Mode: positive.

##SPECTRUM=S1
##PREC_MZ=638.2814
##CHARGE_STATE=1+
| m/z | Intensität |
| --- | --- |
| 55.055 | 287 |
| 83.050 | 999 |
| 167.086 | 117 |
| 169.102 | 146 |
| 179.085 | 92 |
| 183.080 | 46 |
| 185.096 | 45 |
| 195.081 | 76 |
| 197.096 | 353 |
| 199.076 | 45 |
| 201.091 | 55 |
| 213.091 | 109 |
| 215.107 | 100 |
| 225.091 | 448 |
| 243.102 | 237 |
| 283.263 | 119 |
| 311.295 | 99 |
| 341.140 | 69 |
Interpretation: Likely formula C31H40O13 ([M+NH4]+, ion C31H44NO13+). Class: Prenol lipids. (p = 0.99). It comes off at 7.7 min.
Assigned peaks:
55.055: C4H7+
83.050: C5H7O+
167.086: C13H11+
169.102: C13H13+
179.085: C14H11+
183.080: C13H11O+
185.096: C13H13O+
195.081: C14H11O+
197.096: C14H13O+
199.076: C13H11O2+
201.091: C13H13O2+
213.091: C14H13O2+
215.107: C14H15O2+
225.091: C15H13O2+
243.102: C15H15O3+
283.263: C18H35O2+
341.140: C20H21O5+

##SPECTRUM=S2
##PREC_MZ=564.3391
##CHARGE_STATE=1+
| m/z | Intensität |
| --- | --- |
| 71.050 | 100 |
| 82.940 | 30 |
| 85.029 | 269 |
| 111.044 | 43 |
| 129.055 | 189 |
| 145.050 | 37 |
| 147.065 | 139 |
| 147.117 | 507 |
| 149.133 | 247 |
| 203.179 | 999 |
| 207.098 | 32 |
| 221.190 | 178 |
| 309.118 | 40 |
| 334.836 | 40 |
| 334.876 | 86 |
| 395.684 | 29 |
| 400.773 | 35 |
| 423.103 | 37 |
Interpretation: Likely formula C27H46O11 ([M+NH4]+, ion C27H50NO11+). (p = 0.98). It comes off at 5.2 min.
Assigned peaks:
71.050: C4H7O+
85.029: C4H5O2+
111.044: C6H7O2+
129.055: C6H9O3+
147.065: C6H11O4+
147.117: C11H15+
149.133: C11H17+
203.179: C15H23+
221.190: C15H25O+

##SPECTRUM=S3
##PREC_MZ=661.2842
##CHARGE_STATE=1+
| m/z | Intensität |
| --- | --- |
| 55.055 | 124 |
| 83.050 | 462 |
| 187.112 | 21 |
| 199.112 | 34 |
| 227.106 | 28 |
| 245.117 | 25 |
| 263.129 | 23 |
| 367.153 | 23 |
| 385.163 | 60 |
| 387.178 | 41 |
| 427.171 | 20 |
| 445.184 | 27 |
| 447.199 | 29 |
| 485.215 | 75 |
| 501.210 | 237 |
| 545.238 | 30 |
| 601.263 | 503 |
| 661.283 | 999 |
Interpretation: Likely formula C32H46O13 ([M+Na]+, ion C32H46NaO13+). (p = 0.98). It comes off at 7.6 min.
Assigned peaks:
55.055: C4H7+
83.050: C5H7O+
187.112: C13H15O+
199.112: C14H15O+
227.106: C15H15O2+
245.117: C15H17O3+
263.129: C15H19O4+
385.163: C20H26NaO6+
387.178: C20H28NaO6+
447.199: C22H32NaO8+
601.263: C30H42NaO11+ (loss of C2H4O2)
661.283: C32H46NaO13+ precursor

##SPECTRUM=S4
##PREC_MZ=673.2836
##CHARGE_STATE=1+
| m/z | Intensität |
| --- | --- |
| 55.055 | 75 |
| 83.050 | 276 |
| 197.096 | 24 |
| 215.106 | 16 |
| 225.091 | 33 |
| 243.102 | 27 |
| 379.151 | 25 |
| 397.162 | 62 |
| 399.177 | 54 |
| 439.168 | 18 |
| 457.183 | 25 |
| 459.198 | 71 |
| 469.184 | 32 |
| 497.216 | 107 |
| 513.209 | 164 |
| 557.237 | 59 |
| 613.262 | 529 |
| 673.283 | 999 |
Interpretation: Likely formula C33H46O13 ([M+Na]+, ion C33H46NaO13+). Class: Prenol lipids. (p = 0.99). It comes off at 7.8 min.
Assigned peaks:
55.055: C4H7+
83.050: C5H7O+
197.096: C14H13O+
225.091: C15H13O2+
243.102: C15H15O3+
379.151: C21H24NaO5+
397.162: C21H26NaO6+
399.177: C21H28NaO6+
457.183: C23H30NaO8+
459.198: C23H32NaO8+
469.184: C24H30NaO8+
513.209: C26H34NaO9+
613.262: C31H42NaO11+ (loss of C2H4O2)
673.283: C33H46NaO13+ precursor

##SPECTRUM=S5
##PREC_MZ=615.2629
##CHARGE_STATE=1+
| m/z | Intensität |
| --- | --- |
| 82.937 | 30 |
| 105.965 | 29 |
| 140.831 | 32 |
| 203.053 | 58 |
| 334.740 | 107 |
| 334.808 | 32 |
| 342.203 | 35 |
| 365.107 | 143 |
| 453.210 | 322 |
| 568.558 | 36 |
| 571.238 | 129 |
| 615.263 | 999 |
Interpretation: Likely formula C27H44O14 ([M+Na]+, ion C27H44NaO14+). (p = 0.93). It comes off at 4.0 min.
Assigned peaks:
203.053: C6H12NaO6+
342.203: C18H30O6+•
453.210: C21H34NaO9+
615.263: C27H44NaO14+ precursor

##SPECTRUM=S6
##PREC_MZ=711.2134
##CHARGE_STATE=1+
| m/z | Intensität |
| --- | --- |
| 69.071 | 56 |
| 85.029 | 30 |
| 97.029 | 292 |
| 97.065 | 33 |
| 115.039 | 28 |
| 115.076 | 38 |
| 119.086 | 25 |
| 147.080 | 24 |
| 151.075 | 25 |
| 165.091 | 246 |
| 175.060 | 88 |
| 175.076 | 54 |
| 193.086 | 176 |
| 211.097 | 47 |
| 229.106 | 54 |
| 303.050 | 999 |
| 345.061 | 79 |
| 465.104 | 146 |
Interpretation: Likely formula C32H38O18 ([M+H]+, ion C32H39O18+). Class: Flavonoids. (p = 0.85). It comes off at 4.6 min.
Assigned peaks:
69.071: C5H9+
97.029: C5H5O2+
165.091: C10H13O2+
175.060: C7H11O5+
175.076: C11H11O2+
193.086: C11H13O3+
211.097: C11H15O4+
229.106: C11H17O5+
303.050: C15H11O7+
345.061: C17H13O8+
465.104: C21H21O12+

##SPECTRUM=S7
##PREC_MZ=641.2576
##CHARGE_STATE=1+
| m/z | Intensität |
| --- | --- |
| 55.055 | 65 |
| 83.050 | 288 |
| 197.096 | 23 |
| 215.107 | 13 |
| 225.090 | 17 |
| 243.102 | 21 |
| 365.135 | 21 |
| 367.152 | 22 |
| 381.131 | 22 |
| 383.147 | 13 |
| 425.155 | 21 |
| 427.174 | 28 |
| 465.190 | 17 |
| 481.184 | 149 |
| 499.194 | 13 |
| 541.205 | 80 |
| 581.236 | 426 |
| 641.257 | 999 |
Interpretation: Likely formula C32H42O12 ([M+Na]+, ion C32H42NaO12+). (p = 0.99). It comes off at 7.8 min.
Assigned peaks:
55.055: C4H7+
83.050: C5H7O+
197.096: C14H13O+
243.102: C15H15O3+
365.135: C20H22NaO5+
367.152: C20H24NaO5+
381.131: C20H22NaO6+
425.155: C22H26NaO7+
581.236: C30H38NaO10+ (loss of C2H4O2)
641.257: C32H42NaO12+ precursor
Candidates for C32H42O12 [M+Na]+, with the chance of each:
CC=C(C)C(=O)OC1C(C)=C2C(C1OC(=O)C=C(C)C)C(C)(OC(C)=O)CC(OC(=O)C(C)=CC)C1(O)C2OC(=O)C1(C)O (0.13)
CC=C(C)C(=O)OC1C(C)=C2C(C1OC(=O)C(C)=CC)C(C)(OC(C)=O)CC(OC(=O)C=C(C)C)C1(O)C2OC(=O)C1(C)O (0.05)
other (0.82)

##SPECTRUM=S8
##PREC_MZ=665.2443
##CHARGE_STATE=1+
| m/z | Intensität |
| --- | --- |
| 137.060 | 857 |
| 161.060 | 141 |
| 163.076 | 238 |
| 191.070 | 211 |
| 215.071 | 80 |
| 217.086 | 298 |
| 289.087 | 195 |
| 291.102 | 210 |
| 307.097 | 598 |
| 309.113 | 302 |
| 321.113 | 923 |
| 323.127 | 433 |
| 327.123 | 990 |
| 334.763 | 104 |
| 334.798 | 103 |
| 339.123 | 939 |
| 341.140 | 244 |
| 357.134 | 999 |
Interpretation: The ion is C32H41O15+. (p = 0.96). It comes off at 4.8 min.
Assigned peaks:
137.060: C8H9O2+
161.060: C10H9O2+
163.076: C10H11O2+
191.070: C11H11O3+
215.071: C13H11O3+
217.086: C13H13O3+
289.087: C19H13O3+
291.102: C19H15O3+
307.097: C19H15O4+
309.113: C19H17O4+
321.113: C20H17O4+
323.127: C20H19O4+
327.123: C19H19O5+
339.123: C20H19O5+
341.140: C20H21O5+
357.134: C20H21O6+

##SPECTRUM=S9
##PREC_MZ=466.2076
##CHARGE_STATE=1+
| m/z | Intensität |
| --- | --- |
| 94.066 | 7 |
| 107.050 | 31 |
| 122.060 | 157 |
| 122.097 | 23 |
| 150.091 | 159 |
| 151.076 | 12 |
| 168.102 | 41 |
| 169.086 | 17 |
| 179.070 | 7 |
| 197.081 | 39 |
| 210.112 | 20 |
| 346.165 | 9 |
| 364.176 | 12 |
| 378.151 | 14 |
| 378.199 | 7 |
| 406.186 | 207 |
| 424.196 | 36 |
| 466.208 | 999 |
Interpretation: Likely formula C23H31NO9 ([M+H]+, ion C23H32NO9+). Class: Carboxylic acids and derivatives. (p = 0.95). It comes off at 4.8 min.
Assigned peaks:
107.050: C7H7O+
122.060: C7H8NO+
122.097: C8H12N+
150.091: C9H12NO+
151.076: C9H11O2+
168.102: C9H14NO2+
169.086: C9H13O3+
197.081: C10H13O4+
210.112: C11H16NO3+
346.165: C19H24NO5+
364.176: C19H26NO6+
406.186: C21H28NO7+ (loss of C2H4O2)
424.196: C21H30NO8+ (loss of C2H2O)
466.208: C23H32NO9+ precursor
Candidates, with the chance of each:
CC=C1C(=O)OC2CCN(C)CC=C(COC(=O)C(C)(OC(C)=O)C(C)C1OC(C)=O)C2=O as [M+H]+ (0.16)
CC(=O)OC(C)C1(O)CC(C)C(C)(OC(C)=O)C(=O)OCC2=CCN(C)CCC(OC1=O)C2=O as [M+H-H2O]+ (0.03)
other (0.81)

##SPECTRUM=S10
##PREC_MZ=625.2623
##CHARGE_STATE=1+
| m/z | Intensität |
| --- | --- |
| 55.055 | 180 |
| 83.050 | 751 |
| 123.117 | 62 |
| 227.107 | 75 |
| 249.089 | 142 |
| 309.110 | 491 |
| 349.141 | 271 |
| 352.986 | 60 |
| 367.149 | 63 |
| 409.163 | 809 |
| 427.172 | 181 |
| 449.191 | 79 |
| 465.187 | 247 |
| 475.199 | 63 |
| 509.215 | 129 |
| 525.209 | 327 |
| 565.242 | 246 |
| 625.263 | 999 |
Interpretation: Likely formula C32H42O11 ([M+Na]+, ion C32H42NaO11+). Class: Prenol lipids. (p = 0.98). It comes off at 7.9 min.
Assigned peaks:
55.055: C4H7+
83.050: C5H7O+
123.117: C9H15+
227.107: C15H15O2+
249.089: C15H14NaO2+
309.110: C17H18NaO4+
349.141: C20H22NaO4+
427.172: C22H28NaO7+
465.187: C25H30NaO7+
475.199: C25H31O9+
509.215: C27H34NaO8+
525.209: C27H34NaO9+
565.242: C30H38NaO9+ (loss of C2H4O2)
625.263: C32H42NaO11+ precursor

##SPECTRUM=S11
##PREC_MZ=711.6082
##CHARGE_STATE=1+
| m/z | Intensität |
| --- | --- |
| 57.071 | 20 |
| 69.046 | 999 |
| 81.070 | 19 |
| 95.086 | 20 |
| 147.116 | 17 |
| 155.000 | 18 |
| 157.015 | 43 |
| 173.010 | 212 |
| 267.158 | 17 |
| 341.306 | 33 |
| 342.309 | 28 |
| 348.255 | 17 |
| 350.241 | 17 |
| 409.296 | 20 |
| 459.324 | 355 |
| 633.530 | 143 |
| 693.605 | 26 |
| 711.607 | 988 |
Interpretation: Not annotated. It comes off at 7.7 min.

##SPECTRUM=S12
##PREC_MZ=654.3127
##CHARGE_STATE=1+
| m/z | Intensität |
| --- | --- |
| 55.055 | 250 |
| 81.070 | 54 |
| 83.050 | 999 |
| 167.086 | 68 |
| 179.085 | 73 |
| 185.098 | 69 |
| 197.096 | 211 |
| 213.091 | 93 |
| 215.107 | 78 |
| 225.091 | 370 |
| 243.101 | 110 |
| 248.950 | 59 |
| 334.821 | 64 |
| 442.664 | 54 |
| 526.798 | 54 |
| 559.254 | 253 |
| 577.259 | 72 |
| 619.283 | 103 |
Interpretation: Likely formula C32H44O13 ([M+NH4]+, ion C32H48NO13+). (p = 0.92). It comes off at 7.6 min.
Assigned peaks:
55.055: C4H7+
81.070: C6H9+
83.050: C5H7O+
167.086: C13H11+
179.085: C14H11+
197.096: C14H13O+
213.091: C14H13O2+
215.107: C14H15O2+
225.091: C15H13O2+
243.101: C15H15O3+
559.254: C30H39O10+ (loss of C2H9NO3)

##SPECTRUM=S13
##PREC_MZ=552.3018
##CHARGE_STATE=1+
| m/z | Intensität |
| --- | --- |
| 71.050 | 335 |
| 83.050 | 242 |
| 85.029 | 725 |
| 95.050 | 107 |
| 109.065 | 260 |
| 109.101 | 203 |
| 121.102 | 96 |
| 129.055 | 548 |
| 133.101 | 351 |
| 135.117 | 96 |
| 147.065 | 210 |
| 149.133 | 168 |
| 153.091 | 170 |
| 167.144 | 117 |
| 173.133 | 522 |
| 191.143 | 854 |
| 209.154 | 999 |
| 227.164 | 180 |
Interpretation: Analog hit: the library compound | CC(C=CC1(O)C(C)CC(=O)CC1(C)C)OC1OC(COC2OCC(O)C(O)C2O)C(O)C(O)C1O | [M+NH4]+ | delta +14.0157 | +CH2. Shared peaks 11, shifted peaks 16. Ion C25H46NO12+, neutral C25H42O12. Treat the relationship as a lead only. It comes off at 3.9 min.
Assigned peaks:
71.050: C4H7O+
83.050: C5H7O+
85.029: C4H5O2+
95.050: C6H7O+
109.065: C7H9O+
109.101: C8H13+
121.102: C9H13+
129.055: C6H9O3+
133.101: C10H13+
135.117: C10H15+
147.065: C6H11O4+
149.133: C11H17+
153.091: C9H13O2+
173.133: C13H17+
191.143: C13H19O+
209.154: C13H21O2+

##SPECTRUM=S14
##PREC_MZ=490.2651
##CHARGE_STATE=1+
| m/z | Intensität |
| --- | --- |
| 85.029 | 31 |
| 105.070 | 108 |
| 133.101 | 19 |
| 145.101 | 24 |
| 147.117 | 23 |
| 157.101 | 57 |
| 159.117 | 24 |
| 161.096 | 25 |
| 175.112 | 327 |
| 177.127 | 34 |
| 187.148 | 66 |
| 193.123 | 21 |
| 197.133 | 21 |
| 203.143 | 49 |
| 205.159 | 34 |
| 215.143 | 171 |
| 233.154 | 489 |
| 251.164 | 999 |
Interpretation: Likely formula C23H36O10 ([M+NH4]+, ion C23H40NO10+). Class: Prenol lipids. (p = 0.99). It comes off at 4.9 min.
Assigned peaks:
105.070: C8H9+
157.101: C12H13+
175.112: C12H15O+
187.148: C14H19+
203.143: C14H19O+
215.143: C15H19O+
233.154: C15H21O2+
251.164: C15H23O3+

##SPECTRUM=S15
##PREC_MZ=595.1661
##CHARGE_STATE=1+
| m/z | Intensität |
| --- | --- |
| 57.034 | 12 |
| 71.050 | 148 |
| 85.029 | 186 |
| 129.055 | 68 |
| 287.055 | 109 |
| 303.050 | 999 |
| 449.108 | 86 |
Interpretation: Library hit: Quercetin-3,7-O-alpha-L-dirhamnopyranoside; C27H30O15; [M+H]+; CC1OC(Oc2cc(O)c3c(=O)c(OC4OC(C)C(O)C(O)C4O)c(-c4ccc(O)c(O)c4)oc3c2)C(O)C(O)C1O. No standard was run, so an isomer is possible. Class: Phenylpropanoids and polyketides > Flavonoids. It comes off at 4.1 min.
Assigned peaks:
71.050: C4H7O+
85.029: C4H5O2+
129.055: C6H9O3+
287.055: C15H11O6+
303.050: C15H11O7+
449.108: C21H21O11+

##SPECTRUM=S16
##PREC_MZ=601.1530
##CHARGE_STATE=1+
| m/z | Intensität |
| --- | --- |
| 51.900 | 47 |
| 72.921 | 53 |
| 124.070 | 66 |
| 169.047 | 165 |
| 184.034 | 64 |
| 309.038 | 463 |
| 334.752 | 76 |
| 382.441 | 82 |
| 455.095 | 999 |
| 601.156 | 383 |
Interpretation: Kaempferitrin, CC1OC(Oc2cc(O)c3c(=O)c(OC4OC(C)C(O)C(O)C4O)c(-c4ccc(O)cc4)oc3c2)C(O)C(O)C1O or a close isomer (C27H30O14, [M+Na]+). Class: Flavonoids. (p = 0.93). It comes off at 4.4 min.
Assigned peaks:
169.047: C6H10NaO4+
309.038: C15H10NaO6+
455.095: C21H20NaO10+
601.156: C27H30NaO14+ precursor
Candidates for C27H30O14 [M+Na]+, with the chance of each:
Kaempferitrin, CC1OC(Oc2cc(O)c3c(=O)c(OC4OC(C)C(O)C(O)C4O)c(-c4ccc(O)cc4)oc3c2)C(O)C(O)C1O (0.37)
CC(O)C1OC(Oc2c(-c3ccc(O)cc3)oc3cc(OC4OC(C)C(O)C(O)C4O)cc(O)c3c2=O)C(O)C1O (0.04)
other (0.59)

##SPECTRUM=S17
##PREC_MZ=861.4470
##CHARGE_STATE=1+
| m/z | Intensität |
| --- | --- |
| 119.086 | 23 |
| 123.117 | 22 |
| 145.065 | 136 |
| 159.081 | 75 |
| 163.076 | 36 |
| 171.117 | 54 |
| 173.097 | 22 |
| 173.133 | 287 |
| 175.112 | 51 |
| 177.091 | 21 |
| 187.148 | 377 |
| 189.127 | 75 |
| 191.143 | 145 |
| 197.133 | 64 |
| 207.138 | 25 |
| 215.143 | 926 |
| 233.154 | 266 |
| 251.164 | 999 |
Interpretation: The ion is C42H69O18+. (p = 0.94). It comes off at 4.2 min.
Assigned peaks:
145.065: C10H9O+
159.081: C11H11O+
171.117: C13H15+
173.133: C13H17+
175.112: C12H15O+
187.148: C14H19+
189.127: C13H17O+
191.143: C13H19O+
197.133: C15H17+
215.143: C15H19O+
233.154: C15H21O2+
251.164: C15H23O3+

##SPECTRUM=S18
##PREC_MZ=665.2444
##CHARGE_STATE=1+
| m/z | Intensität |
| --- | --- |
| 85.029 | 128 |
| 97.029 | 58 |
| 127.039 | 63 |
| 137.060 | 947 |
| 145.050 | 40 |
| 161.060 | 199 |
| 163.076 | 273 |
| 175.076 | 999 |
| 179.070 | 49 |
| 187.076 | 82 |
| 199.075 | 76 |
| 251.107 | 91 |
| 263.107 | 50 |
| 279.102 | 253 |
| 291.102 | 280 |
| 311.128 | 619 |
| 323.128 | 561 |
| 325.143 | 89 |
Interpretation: The ion is C32H41O15+. Class: 2-arylbenzofuran flavonoids. (p = 0.99). It comes off at 4.0 min.
Assigned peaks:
85.029: C4H5O2+
97.029: C5H5O2+
127.039: C6H7O3+
137.060: C8H9O2+
161.060: C10H9O2+
163.076: C10H11O2+
175.076: C11H11O2+
179.070: C10H11O3+
187.076: C12H11O2+
199.075: C13H11O2+
251.107: C17H15O2+
263.107: C18H15O2+
279.102: C18H15O3+
291.102: C19H15O3+
311.128: C19H19O4+
323.128: C20H19O4+
325.143: C20H21O4+

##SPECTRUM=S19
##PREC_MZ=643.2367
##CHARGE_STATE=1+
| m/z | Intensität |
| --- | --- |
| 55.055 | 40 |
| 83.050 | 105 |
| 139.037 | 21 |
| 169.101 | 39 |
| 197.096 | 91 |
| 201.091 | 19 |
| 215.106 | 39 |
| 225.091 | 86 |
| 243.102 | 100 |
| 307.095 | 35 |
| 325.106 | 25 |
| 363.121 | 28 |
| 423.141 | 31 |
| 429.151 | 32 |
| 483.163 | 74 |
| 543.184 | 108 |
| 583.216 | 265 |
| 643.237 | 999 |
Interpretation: Likely formula C31H40O13 ([M+Na]+, ion C31H40NaO13+). Class: Prenol lipids. (p = 0.99). It comes off at 7.7 min.
Assigned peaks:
55.055: C4H7+
83.050: C5H7O+
139.037: C5H8NaO3+
169.101: C13H13+
197.096: C14H13O+
201.091: C13H13O2+
215.106: C14H15O2+
225.091: C15H13O2+
243.102: C15H15O3+
307.095: C17H16NaO4+
423.141: C22H24NaO7+
429.151: C21H26NaO8+
543.184: C26H32NaO11+
583.216: C29H36NaO11+ (loss of C2H4O2)
643.237: C31H40NaO13+ precursor

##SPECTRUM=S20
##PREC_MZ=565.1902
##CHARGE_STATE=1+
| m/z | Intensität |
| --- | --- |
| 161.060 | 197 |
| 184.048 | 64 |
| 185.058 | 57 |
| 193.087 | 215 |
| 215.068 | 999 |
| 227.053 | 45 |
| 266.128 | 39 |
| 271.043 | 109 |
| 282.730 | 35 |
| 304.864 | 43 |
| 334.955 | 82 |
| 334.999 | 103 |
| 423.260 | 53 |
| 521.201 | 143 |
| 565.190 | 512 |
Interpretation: Likely formula C25H34O13 ([M+Na]+, ion C25H34NaO13+). (p = 0.97). It comes off at 6.4 min.
Assigned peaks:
161.060: C10H9O2+
185.058: C10H10NaO2+
193.087: C11H13O3+
215.068: C11H12NaO3+
227.053: C8H12NaO6+
271.043: C9H12NaO8+
521.201: C24H34NaO11+ (loss of CO2)
565.190: C25H34NaO13+ precursor
Candidates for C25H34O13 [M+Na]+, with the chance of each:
COc1cc(C=CCOC(=O)CC(C)C)cc(OC)c1OC1OC(COC(=O)CC(=O)O)C(O)C(O)C1O (in silico) (0.16)
other (0.84)

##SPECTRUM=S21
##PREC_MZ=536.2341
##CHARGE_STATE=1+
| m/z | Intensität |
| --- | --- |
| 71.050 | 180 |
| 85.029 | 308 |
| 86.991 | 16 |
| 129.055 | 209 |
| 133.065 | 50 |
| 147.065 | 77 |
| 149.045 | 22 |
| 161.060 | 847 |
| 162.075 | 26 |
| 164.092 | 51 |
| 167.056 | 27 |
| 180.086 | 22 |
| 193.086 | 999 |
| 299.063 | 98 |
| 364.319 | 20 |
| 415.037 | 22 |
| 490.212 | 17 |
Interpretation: Likely formula C23H34O13 ([M+NH4]+, ion C23H38NO13+). Class: Organooxygen compounds. (p = 1.00). It comes off at 3.5 min.
Assigned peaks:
71.050: C4H7O+
85.029: C4H5O2+
129.055: C6H9O3+
133.065: C9H9O+
147.065: C6H11O4+
161.060: C10H9O2+
164.092: C6H14NO4+
193.086: C11H13O3+
Candidates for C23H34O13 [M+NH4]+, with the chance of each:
COc1cc(C=CCO)cc(OC)c1OC1OC(COC2OC(C)C(O)C(O)C2O)C(O)C(O)C1O (0.05)
COc1cc(C=CCOC2OC(CO)C(O)C(O)C2O)cc(OC)c1OC1OC(C)C(O)C(O)C1O (in silico) (0.05)
COc1cc(C=CCOC2OC(C)C(O)C(O)C2O)cc(OC)c1OC1OC(CO)C(O)C(O)C1O (in silico) (0.03)
other (0.87)

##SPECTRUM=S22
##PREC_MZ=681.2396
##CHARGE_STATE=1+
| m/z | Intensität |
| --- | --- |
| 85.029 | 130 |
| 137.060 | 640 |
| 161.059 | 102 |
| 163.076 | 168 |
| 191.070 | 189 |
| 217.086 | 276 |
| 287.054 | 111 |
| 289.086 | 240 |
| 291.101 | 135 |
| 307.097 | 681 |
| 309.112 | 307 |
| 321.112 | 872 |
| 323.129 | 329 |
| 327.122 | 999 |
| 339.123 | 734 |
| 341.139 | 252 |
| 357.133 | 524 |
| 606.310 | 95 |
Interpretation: The ion is C32H41O16+. (p = 1.00). It comes off at 4.3 min.
Assigned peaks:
85.029: C4H5O2+
137.060: C8H9O2+
161.059: C10H9O2+
163.076: C10H11O2+
191.070: C11H11O3+
217.086: C13H13O3+
289.086: C19H13O3+
291.101: C19H15O3+
307.097: C19H15O4+
309.112: C19H17O4+
321.112: C20H17O4+
323.129: C20H19O4+
327.122: C19H19O5+
339.123: C20H19O5+
341.139: C20H21O5+
357.133: C20H21O6+

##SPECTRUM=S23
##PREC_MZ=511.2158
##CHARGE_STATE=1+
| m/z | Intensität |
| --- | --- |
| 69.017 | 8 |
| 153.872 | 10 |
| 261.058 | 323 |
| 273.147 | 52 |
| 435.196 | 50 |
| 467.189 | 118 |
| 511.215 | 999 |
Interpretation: Not annotated. It comes off at 4.7 min.

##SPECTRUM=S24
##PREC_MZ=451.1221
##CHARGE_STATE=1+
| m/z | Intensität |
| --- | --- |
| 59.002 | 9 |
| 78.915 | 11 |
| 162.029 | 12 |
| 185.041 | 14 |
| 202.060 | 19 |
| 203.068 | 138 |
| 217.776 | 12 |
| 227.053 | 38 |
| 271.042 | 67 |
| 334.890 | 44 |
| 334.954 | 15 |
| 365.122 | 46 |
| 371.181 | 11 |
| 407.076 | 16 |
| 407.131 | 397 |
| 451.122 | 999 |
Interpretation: Likely formula C19H24O11 ([M+Na]+, ion C19H24NaO11+). (p = 0.95). It comes off at 5.5 min.
Assigned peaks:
203.068: C10H12NaO3+
227.053: C8H12NaO6+
271.042: C9H12NaO8+
365.122: C16H22NaO8+ (loss of C3H2O3)
407.131: C18H24NaO9+ (loss of CO2)
451.122: C19H24NaO11+ precursor

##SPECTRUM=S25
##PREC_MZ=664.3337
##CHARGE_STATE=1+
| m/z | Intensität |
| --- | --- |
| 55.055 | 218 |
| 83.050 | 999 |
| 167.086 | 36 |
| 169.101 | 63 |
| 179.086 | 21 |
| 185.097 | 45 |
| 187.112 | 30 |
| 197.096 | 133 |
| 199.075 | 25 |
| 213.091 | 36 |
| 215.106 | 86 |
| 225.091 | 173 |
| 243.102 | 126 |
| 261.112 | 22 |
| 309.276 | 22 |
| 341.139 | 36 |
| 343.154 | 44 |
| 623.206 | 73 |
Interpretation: Likely formula C34H46O12 ([M+NH4]+, ion C34H50NO12+). (p = 0.96). It comes off at 7.7 min.
Assigned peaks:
55.055: C4H7+
83.050: C5H7O+
169.101: C13H13+
185.097: C13H13O+
197.096: C14H13O+
215.106: C14H15O2+
225.091: C15H13O2+
243.102: C15H15O3+
343.154: C20H23O5+

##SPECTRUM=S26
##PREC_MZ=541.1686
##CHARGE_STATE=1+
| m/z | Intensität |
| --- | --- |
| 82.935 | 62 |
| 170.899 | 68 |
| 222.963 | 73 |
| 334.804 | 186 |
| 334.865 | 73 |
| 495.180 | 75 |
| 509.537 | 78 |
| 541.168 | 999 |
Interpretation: Unassigned. It comes off at 5.1 min.

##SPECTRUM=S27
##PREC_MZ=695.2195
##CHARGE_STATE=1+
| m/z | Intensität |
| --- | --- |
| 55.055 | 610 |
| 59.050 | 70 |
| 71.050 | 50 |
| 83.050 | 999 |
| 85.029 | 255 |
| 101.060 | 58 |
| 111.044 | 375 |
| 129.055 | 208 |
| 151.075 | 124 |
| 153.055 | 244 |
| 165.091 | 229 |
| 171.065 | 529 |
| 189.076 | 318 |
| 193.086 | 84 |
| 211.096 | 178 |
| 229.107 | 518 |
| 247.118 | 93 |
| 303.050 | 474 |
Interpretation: Likely formula C32H38O17 ([M+H]+, ion C32H39O17+). (p = 0.95). It comes off at 4.8 min.
Assigned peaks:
55.055: C4H7+
59.050: C3H7O+
71.050: C4H7O+
83.050: C5H7O+
85.029: C4H5O2+
101.060: C5H9O2+
111.044: C6H7O2+
129.055: C6H9O3+
151.075: C9H11O2+
153.055: C8H9O3+
165.091: C10H13O2+
171.065: C8H11O4+
189.076: C8H13O5+
193.086: C11H13O3+
211.096: C11H15O4+
229.107: C11H17O5+
247.118: C11H19O6+
303.050: C15H11O7+

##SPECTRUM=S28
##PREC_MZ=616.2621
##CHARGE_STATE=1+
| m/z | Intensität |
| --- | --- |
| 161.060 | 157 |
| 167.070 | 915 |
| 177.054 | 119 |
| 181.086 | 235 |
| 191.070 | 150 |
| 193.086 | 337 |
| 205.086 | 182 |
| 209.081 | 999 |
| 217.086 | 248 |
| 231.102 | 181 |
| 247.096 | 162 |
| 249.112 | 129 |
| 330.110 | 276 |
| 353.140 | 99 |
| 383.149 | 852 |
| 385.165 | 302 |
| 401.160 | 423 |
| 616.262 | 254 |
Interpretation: Likely formula C28H38O14 ([M+NH4]+, ion C28H42NO14+). (p = 0.95). It comes off at 4.0 min.
Assigned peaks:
161.060: C10H9O2+
167.070: C9H11O3+
177.054: C10H9O3+
181.086: C10H13O3+
191.070: C11H11O3+
193.086: C11H13O3+
205.086: C12H13O3+
209.081: C11H13O4+
217.086: C13H13O3+
231.102: C14H15O3+
247.096: C14H15O4+
249.112: C14H17O4+
330.110: C18H18O6+•
616.262: C28H42NO14+ precursor

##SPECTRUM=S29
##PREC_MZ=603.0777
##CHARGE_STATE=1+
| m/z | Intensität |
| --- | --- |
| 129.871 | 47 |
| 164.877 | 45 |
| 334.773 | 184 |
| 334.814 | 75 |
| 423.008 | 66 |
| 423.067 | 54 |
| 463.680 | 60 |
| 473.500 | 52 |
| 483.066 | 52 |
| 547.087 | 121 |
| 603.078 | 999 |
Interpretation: Not annotated. It comes off at 3.7 min.

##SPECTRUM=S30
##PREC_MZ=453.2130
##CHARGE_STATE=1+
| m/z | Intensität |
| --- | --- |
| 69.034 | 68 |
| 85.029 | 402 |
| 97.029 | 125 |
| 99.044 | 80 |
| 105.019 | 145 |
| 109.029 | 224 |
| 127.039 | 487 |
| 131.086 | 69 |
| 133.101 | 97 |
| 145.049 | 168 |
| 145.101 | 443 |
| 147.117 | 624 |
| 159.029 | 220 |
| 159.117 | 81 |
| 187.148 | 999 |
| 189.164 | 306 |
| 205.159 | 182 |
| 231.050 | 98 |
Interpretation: The ion is C23H33O9+. (p = 0.93). It comes off at 5.5 min.
Assigned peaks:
69.034: C4H5O+
85.029: C4H5O2+
97.029: C5H5O2+
99.044: C5H7O2+
105.019: C3H5O4+
109.029: C6H5O2+
127.039: C6H7O3+
131.086: C10H11+
133.101: C10H13+
145.049: C6H9O4+
145.101: C11H13+
147.117: C11H15+
159.029: C6H7O5+
159.117: C12H15+
187.148: C14H19+
189.164: C14H21+
205.159: C14H21O+
231.050: C9H11O7+

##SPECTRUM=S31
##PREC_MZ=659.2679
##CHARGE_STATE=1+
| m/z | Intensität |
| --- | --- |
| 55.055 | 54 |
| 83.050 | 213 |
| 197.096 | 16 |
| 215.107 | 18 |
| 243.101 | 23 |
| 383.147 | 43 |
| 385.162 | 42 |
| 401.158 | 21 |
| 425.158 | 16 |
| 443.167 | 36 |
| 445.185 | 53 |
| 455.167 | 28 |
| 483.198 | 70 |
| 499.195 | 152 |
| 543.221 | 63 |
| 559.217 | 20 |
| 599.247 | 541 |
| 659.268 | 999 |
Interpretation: Likely formula C32H44O13 ([M+Na]+, ion C32H44NaO13+). (p = 0.99). It comes off at 7.5 min.
Assigned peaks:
55.055: C4H7+
83.050: C5H7O+
243.101: C15H15O3+
383.147: C20H24NaO6+
385.162: C20H26NaO6+
443.167: C22H28NaO8+
455.167: C23H28NaO8+
483.198: C25H32NaO8+
599.247: C30H40NaO11+ (loss of C2H4O2)
659.268: C32H44NaO13+ precursor

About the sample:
Species: Arnoglossum plantagineum
Mass spectrometer: Orbitrap Fusion
This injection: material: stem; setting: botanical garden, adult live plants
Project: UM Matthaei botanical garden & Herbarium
